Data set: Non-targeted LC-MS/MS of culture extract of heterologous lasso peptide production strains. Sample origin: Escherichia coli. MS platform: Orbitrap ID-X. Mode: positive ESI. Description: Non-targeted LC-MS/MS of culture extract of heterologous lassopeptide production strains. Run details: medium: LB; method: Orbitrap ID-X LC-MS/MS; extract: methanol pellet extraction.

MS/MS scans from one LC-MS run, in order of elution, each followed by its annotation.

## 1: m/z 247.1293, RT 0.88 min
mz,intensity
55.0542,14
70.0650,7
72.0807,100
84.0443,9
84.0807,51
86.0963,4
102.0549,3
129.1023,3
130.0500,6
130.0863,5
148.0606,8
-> Ion C10H19N2O5+, likely [M+H]+ of C10H18N2O5; structure open. Class: Carboxylic acids and derivatives.
Possible structures for C10H18N2O5 [M+H]+ (probability): Val-Glu, CC(C)C(N)C(=O)NC(CCC(=O)O)C(=O)O, p=0.30; gamma-glutamylvaline, CC(C)C(NC(=O)CCC(N)C(=O)O)C(=O)O, p=0.07; none of these, p=0.63
Annotated peaks: 148.0606 = C5H10NO4+ loss of C5H9NO; 130.0863 = C6H12NO2+ loss of C4H7NO3; 130.0500 = C5H8NO3+ loss of C5H11NO2; 86.0963 = C5H12N+ loss of C5H7NO5; 84.0807 = C5H10N+ loss of C5H9NO5; 84.0443 = C4H6NO+ loss of C6H13NO4; 72.0807 = C4H10N+ loss of C6H9NO5; 70.0650 = C4H8N+ loss of C6H11NO5; 55.0542 = C4H7+ loss of C6H12N2O5

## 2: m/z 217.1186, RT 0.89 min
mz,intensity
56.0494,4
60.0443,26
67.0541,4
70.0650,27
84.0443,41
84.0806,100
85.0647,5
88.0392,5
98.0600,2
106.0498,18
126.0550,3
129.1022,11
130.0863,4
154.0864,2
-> Ion C9H17N2O4+, likely [M+H]+ of C9H16N2O4; structure open. Class: Carboxylic acids and derivatives.
Annotated peaks: 130.0863 = C6H12NO2+ loss of C3H5NO2; 129.1022 = C6H13N2O+ loss of C3H4O3; 106.0498 = C3H8NO3+ loss of C6H9NO; 88.0392 = C3H6NO2+ loss of C6H11NO2; 85.0647 = C5H9O+ loss of C4H8N2O3; 84.0806 = C5H10N+ loss of C4H7NO4; 84.0443 = C4H6NO+ loss of C5H11NO3; 70.0650 = C4H8N+ loss of C5H9NO4; 60.0443 = C2H6NO+ loss of C7H11NO3

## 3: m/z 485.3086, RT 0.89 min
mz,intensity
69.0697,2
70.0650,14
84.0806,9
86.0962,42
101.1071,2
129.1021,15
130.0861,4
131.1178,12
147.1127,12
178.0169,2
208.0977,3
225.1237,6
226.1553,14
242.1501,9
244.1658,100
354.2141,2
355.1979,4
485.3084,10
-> Ion C22H41N6O6+, likely [M+H]+ of C22H40N6O6; structure open. Class: Polypeptides.
Possible structures for C22H40N6O6 [M+H]+ (probability): CCC(C)C(N)C(=O)NC(CCC(N)=O)C(=O)N1CCCC1C(=O)NC(CCCCN)C(=O)O (in silico), p=0.17; CC(C)CC(N)C(=O)NC(CCC(N)=O)C(=O)N1CCCC1C(=O)NC(CCCCN)C(=O)O (in silico), p=0.03; none of these, p=0.80
Annotated peaks: 485.3084 = C22H41N6O6+ (precursor); 244.1658 = C11H22N3O3+; 242.1501 = C11H20N3O3+; 226.1553 = C11H20N3O2+; 225.1237 = C11H17N2O3+; 147.1127 = C6H15N2O2+; 131.1178 = C6H15N2O+; 130.0861 = C6H12NO2+; 129.1021 = C6H13N2O+; 86.0962 = C5H12N+; 84.0806 = C5H10N+; 70.0650 = C4H8N+

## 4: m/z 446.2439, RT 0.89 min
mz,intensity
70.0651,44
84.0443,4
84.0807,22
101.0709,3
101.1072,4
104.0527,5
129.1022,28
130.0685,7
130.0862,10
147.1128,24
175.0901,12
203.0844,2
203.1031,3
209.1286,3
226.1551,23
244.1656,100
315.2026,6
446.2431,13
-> Ion C19H36N5O5S+, likely [M+H]+ of C19H35N5O5S; structure open. Class: Polypeptides.
Possible structures for C19H35N5O5S [M+H]+ (probability): CSCCC(N)C(=O)NC(C)C(=O)N1CCCC1C(=O)NC(CCCCN)C(=O)O (in silico), p=0.23; none of these, p=0.77
Annotated peaks: 446.2431 = C19H36N5O5S+ (precursor); 315.2026 = C14H27N4O4+ loss of C5H9NOS; 244.1656 = C11H22N3O3+; 226.1551 = C11H20N3O2+; 175.0901 = C7H15N2OS+; 147.1128 = C6H15N2O2+; 130.0862 = C6H12NO2+; 130.0685 = C6H12NS+; 129.1022 = C6H13N2O+; 104.0527 = C4H10NS+; 84.0807 = C5H10N+; 70.0651 = C4H8N+

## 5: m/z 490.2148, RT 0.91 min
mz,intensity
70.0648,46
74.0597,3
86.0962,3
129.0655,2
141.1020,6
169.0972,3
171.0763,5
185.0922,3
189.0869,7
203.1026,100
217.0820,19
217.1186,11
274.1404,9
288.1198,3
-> Ion C19H32N5O10+, likely [M+H]+ of C19H31N5O10; structure open. Class: Polypeptides.
Annotated peaks: 274.1404 = C11H20N3O5+; 217.1186 = C9H17N2O4+; 217.0820 = C8H13N2O5+; 203.1026 = C8H15N2O4+; 189.0869 = C7H13N2O4+; 171.0763 = C7H11N2O3+; 141.1020 = C7H13N2O+; 70.0648 = C4H8N+

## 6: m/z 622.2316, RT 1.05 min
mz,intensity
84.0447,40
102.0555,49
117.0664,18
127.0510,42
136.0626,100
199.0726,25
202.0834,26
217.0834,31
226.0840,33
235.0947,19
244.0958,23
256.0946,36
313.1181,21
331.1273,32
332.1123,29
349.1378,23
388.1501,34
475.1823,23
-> Ion C22H36N7O14+, likely [M+H]+ of C22H35N7O14; structure open.
Annotated peaks: 388.1501 = C19H22N3O6+; 332.1123 = C17H18NO6+; 256.0946 = C11H10N7O+; 226.0840 = C10H8N7+; 217.0834 = C9H9N6O+; 202.0834 = C8H8N7+; 199.0726 = C9H7N6+; 136.0626 = C5H6N5+; 127.0510 = C5H7N2O2+; 117.0664 = C4H9N2O2+; 102.0555 = C4H8NO2+; 84.0447 = C4H6NO+

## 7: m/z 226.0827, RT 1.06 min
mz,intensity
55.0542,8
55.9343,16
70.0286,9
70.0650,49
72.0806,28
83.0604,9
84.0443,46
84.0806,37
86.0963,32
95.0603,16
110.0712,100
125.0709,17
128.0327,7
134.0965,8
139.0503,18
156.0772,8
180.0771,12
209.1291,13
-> Composition C9H12N3O4+; not identified further. Class: Carboxylic acids and derivatives. Possibly an in-source product of 6.
Annotated peaks: 180.0771 = C8H10N3O2+ loss of CH2O2; 156.0772 = C6H10N3O2+ loss of C3H2O2; 139.0503 = C6H7N2O2+ loss of C3H5NO2; 125.0709 = C6H9N2O+ loss of C3H3NO3; 110.0712 = C5H8N3+ loss of C4H4O4; 95.0603 = C5H7N2+ loss of C4H5NO4; 84.0806 = C5H10N+ loss of C4H2N2O4; 84.0443 = C4H6NO+ loss of C5H6N2O3; 83.0604 = C4H7N2+ loss of C5H5NO4; 70.0650 = C4H8N+ loss of C5H4N2O4; 70.0286 = C3H4NO+ loss of C6H8N2O3; 55.0542 = C4H7+ loss of C5H5N3O4

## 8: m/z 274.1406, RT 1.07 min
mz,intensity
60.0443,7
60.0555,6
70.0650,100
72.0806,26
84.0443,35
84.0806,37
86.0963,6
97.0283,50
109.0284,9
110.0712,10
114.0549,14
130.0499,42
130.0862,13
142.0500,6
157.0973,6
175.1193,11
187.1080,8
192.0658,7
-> Ion C11H20N3O5+, likely [M+H]+ of C11H19N3O5; structure open. Class: Polypeptides.
Annotated peaks: 192.0658 = C10H10NO3+ loss of CH10N2O2; 187.1080 = C8H15N2O3+ loss of C3H5NO2; 157.0973 = C7H13N2O2+ loss of C4H7NO3; 142.0500 = C6H8NO3+ loss of C5H12N2O2; 130.0862 = C6H12NO2+ loss of C5H8N2O3; 130.0499 = C5H8NO3+ loss of C6H12N2O2; 114.0549 = C5H8NO2+ loss of C6H12N2O3; 110.0712 = C5H8N3+ loss of C6H12O5; 109.0284 = C6H5O2+ loss of C5H15N3O3; 97.0283 = C5H5O2+ loss of C6H15N3O3; 86.0963 = C5H12N+ loss of C6H8N2O5; 84.0806 = C5H10N+ loss of C6H10N2O5; 84.0443 = C4H6NO+ loss of C7H14N2O4; 72.0806 = C4H10N+; 70.0650 = C4H8N+; 60.0443 = C2H6NO+
